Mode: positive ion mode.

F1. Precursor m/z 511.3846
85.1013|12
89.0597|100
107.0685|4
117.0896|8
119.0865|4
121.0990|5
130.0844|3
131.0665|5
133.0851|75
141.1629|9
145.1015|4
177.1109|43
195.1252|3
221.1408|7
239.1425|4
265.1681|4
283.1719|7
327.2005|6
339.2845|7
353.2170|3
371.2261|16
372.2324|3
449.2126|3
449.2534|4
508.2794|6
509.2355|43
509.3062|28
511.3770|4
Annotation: Ion C26H55O9+, likely [M+H]+ of C26H54O9; structure open. Class: Organooxygen compounds. Elutes at 4.0 min.
Chance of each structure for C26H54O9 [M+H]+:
CCCCCCCCCCOCCOCCOCCOCCOCCOCCOCCOCCO 0.30
CC(C)CCCCCCCOCCOCCOCCOCCOCCOCCOCCOCCO 0.04
CCCCCC(CCC)COCCOCCOCCOCCOCCOCCOCCOCCO 0.04
something else 0.62
Annotated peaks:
511.3770 C26H55O9+ (precursor)
371.2261 C16H35O9+
327.2005 C14H31O8+
177.1109 C8H17O4+
141.1629 C10H21+
133.0851 C6H13O3+
89.0597 C4H9O2+
85.1013 C6H13+

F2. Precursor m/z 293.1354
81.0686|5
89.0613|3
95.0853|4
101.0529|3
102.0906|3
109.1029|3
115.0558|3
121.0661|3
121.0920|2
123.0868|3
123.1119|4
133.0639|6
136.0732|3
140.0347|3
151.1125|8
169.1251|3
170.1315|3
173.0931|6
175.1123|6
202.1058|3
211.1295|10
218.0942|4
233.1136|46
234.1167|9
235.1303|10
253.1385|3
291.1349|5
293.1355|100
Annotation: The ion is C14H22NaO5+. Elutes at 3.0 min.
Annotated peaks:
293.1355 C14H22NaO5+ (precursor)
235.1303 C12H20NaO3+
233.1136 C12H18NaO3+
211.1295 C10H20NaO3+
175.1123 C12H15O+
173.0931 C10H14NaO+
133.0639 C9H9O+
95.0853 C7H11+

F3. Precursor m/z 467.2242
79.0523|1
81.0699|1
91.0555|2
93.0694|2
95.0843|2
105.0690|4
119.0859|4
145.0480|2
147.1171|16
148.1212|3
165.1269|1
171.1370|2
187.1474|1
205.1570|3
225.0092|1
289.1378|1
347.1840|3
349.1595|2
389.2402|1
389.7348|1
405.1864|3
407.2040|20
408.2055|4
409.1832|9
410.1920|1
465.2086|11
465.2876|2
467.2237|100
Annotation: Ion C22H36NaO9+, likely [M+Na]+ of C22H36O9; structure open. Elutes at 3.3 min.
Annotated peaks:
467.2237 C22H36NaO9+ (precursor)
407.2040 C20H32NaO7+
405.1864 C20H30NaO7+
349.1595 C17H26NaO6+
347.1840 C20H27O5+
187.1474 C14H19+
171.1370 C10H19O2+
165.1269 C11H17O+
147.1171 C11H15+
119.0859 C9H11+
105.0690 C8H9+
95.0843 C7H11+
93.0694 C7H9+
81.0699 C6H9+

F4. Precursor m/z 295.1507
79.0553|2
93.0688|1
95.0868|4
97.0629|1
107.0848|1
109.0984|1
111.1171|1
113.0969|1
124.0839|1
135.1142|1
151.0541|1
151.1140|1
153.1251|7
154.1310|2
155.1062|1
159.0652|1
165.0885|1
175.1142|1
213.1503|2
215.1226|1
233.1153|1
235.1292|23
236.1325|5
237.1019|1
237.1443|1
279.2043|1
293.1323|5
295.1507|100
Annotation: Ion C14H24NaO5+, likely [M+Na]+ of C14H24O5; structure open. Elutes at 3.0 min.
Chance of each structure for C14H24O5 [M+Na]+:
CC(=O)OC1CC(C(C)(C)O)C(OC(C)=O)CC1C 0.32
CC(=O)OCC(C)C1OCC(OC(C)=O)C(C)C1C 0.05
CCC1(C(C)C)OC(OC(C)=O)C(OC(C)=O)C1C 0.05
[(3R,4S)-2-acetyloxy-4,5,5-triethyloxolan-3-yl] acetate, CCC1C(OC(C)=O)C(OC(C)=O)OC1(CC)CC 0.04
something else 0.54
Annotated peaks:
295.1507 C14H24NaO5+ (precursor)
237.1443 C12H22NaO3+
235.1292 C12H20NaO3+
233.1153 C12H18NaO3+
165.0885 C8H14NaO2+
159.0652 C7H11O4+
155.1062 C9H15O2+
153.1251 C8H18NaO+
107.0848 C8H11+
97.0629 C4H10NaO+
93.0688 C7H9+

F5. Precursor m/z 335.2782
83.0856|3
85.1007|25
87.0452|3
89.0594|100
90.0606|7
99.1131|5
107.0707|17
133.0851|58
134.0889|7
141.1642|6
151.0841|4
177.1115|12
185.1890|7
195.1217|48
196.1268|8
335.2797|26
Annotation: The ion is C18H39O5+. Class: Organooxygen compounds. Elutes at 4.3 min.
Annotated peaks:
335.2797 C18H39O5+ (precursor)
195.1217 C8H19O5+
185.1890 C12H25O+
141.1642 C10H21+
107.0707 C4H11O3+
85.1007 C6H13+

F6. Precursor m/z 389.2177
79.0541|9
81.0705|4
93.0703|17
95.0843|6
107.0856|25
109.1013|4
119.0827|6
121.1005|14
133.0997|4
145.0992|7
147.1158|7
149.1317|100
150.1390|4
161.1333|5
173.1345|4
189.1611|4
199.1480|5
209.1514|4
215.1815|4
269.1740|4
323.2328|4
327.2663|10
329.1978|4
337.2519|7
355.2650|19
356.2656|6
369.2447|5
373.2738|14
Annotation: Ion C19H33O8+, likely [M+H]+ of C19H32O8; structure open. Class: Carboxylic acids and derivatives. Elutes at 3.6 min.
Annotated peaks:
269.1740 C15H25O4+
199.1480 C15H19+
149.1317 C11H17+
147.1158 C11H15+
121.1005 C9H13+
107.0856 C8H11+
95.0843 C7H11+
93.0703 C7H9+
81.0705 C6H9+
79.0541 C6H7+

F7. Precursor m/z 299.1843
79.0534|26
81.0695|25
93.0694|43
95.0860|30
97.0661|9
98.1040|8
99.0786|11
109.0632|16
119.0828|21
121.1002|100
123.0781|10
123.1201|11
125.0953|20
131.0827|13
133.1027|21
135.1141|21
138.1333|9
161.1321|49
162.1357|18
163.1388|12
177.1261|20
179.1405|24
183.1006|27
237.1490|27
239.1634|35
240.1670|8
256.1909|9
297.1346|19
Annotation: The ion is C16H27O5+. Elutes at 3.2 min.
Annotated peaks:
239.1634 C14H23O3+
237.1490 C14H21O3+
183.1006 C10H15O3+
177.1261 C12H17O+
161.1321 C12H17+
125.0953 C8H13O+
121.1002 C9H13+
95.0860 C7H11+
93.0694 C7H9+
81.0695 C6H9+
79.0534 C6H7+

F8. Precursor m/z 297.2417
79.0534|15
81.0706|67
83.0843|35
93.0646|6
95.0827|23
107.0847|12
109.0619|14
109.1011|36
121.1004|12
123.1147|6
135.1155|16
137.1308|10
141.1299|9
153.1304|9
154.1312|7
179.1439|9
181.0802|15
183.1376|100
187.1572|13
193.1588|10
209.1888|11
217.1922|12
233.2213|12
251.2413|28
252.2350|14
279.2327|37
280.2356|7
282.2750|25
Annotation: The ion is C18H33O3+. Elutes at 5.0 min.
Annotated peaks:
209.1888 C14H25O+
193.1588 C13H21O+
183.1376 C11H19O2+
121.1004 C9H13+
109.1011 C8H13+
107.0847 C8H11+
83.0843 C6H11+
81.0706 C6H9+
79.0534 C6H7+

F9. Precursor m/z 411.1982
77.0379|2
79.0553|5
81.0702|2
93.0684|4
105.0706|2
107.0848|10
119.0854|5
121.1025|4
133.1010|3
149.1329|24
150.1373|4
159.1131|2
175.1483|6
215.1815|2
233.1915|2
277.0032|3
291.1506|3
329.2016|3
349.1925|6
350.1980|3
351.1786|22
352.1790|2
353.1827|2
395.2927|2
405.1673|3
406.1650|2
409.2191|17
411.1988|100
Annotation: Ion C19H32NaO8+, likely [M+Na]+ of C19H32O8; structure open. Class: Carboxylic acids and derivatives. Elutes at 3.6 min.
Annotated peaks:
411.1988 C19H32NaO8+ (precursor)
175.1483 C13H19+
149.1329 C11H17+
133.1010 C10H13+
119.0854 C9H11+
107.0848 C8H11+
105.0706 C8H9+
81.0702 C6H9+
77.0379 C6H5+

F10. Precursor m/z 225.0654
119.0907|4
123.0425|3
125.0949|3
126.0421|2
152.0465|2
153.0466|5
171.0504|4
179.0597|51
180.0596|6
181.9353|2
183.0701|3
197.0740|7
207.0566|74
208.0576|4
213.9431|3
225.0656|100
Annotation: C13H8N2O2, seen as [M+H]+. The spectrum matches phenazine-1-carboxylic acid, O=C(O)c1cccc2nc3ccccc3nc12 (MSI level 2). (Organoheterocyclic compounds / Diazanaphthalenes). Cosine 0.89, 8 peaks. Elutes at 3.1 min.
Annotated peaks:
225.0656 C13H9N2O2+ (precursor)
179.0597 C12H7N2+

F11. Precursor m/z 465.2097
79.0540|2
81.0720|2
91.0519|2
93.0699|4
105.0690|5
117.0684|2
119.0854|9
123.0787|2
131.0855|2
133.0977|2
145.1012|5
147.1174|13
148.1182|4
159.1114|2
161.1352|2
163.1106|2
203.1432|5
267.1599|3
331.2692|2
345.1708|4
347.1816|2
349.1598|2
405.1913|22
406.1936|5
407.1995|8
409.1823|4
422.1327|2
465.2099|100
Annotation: Ion C22H34NaO9+, likely [M+Na]+ of C22H34O9; structure open. Elutes at 3.3 min.
Annotated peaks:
465.2099 C22H34NaO9+ (precursor)
409.1823 C19H30NaO8+
405.1913 C22H29O7+
349.1598 C17H26NaO6+
347.1816 C18H28NaO5+
203.1432 C14H19O+
163.1106 C11H15O+
147.1174 C11H15+
145.1012 C11H13+
131.0855 C10H11+
119.0854 C9H11+
105.0690 C8H9+
93.0699 C7H9+
79.0540 C6H7+

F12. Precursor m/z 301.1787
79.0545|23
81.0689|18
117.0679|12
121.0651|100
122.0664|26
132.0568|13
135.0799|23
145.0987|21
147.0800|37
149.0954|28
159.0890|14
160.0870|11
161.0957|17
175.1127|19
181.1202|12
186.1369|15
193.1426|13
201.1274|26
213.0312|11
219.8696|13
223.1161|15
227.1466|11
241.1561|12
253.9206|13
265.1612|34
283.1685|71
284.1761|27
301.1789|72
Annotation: The ion is C19H25O3+. Elutes at 2.7 min.
Annotated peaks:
301.1789 C19H25O3+ (precursor)
284.1761 C19H24O2+•
283.1685 C19H23O2+
201.1274 C14H17O+
161.0957 C11H13O+
160.0870 C11H12O+•
149.0954 C10H13O+
147.0800 C10H11O+
135.0799 C9H11O+
132.0568 C9H8O+•
121.0651 C8H9O+
81.0689 C6H9+
79.0545 C6H7+

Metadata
Organism: Homo sapiens
Mass spectrometer: maXis
Study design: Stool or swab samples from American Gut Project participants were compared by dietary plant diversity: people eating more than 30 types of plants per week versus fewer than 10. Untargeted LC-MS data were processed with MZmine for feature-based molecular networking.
Run details: method: maXis QTOF LC-MS; treatment: diet with fewer than 10 types of plants
Dataset: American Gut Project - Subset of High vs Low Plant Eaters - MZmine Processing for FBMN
